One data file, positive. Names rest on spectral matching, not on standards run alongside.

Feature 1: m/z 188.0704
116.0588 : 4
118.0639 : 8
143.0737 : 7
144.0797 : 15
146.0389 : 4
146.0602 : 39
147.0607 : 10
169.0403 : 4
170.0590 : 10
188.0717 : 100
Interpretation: The ion is C11H10NO2+. It comes off at 1.3 min.
Peak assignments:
  188.0717 = precursor
  170.0590 = C11H8NO+ loss of H2O
  146.0602 = C9H8NO+ loss of C2H2O
  144.0797 = C10H10N+ loss of CO2
  118.0639 = C8H8N+ loss of C3H2O2

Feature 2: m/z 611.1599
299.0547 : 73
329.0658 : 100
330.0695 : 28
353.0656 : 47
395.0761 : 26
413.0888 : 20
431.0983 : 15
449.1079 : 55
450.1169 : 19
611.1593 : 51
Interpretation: C27H30O16, [M+H]+: Meloside L or an isomer (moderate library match). O=c1cc(-c2ccc(O)c(O)c2)oc2cc(O)c(C3OC(CO)C(O)C(O)C3OC3OC(CO)C(O)C(O)C3O)c(O)c12 Alternative with the same formula: O=c1cc(-c2ccc(O)c(O)c2)oc2c(C3OC(CO)C(O)C(O)C3OC3OC(CO)C(O)C(O)C3O)c(O)cc(O)c12. (Flavonoids). It comes off at 2.0 min.
Peak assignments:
  611.1593 = precursor
  449.1079 = C21H21O11+
  431.0983 = C21H19O10+
  353.0656 = C19H13O7+
  329.0658 = C17H13O7+
  299.0547 = C16H11O6+

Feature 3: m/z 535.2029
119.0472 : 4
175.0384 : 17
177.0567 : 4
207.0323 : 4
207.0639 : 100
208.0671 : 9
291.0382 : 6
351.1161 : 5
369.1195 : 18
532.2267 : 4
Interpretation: C23H35O14+; most likely C23H34O14 as [M+H]+. No structure assigned. It comes off at 2.0 min.
Ranked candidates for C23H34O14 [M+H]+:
  COc1cc(C=CC(=O)OCC2OC(OCC(O)C(O)C(O)C(C)O)C(O)C(O)C2O)cc(OC)c1O (in silico): 20%
  something else: 80%
Peak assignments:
  369.1195 = C17H21O9+
  351.1161 = C10H23O13+
  207.0639 = C11H11O4+
  175.0384 = C10H7O3+

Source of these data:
Sample origin: Citrus sinensis
Acquired on: maXis 4G
Preparation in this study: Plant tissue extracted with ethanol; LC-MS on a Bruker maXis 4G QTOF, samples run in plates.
This injection: health: Sick; genotype: rootstock: 897 (Cleo x Flying Dragon Trifoliate); material: Leaf; hlb disease rating: 4.5; strain: Ruby Red
Title: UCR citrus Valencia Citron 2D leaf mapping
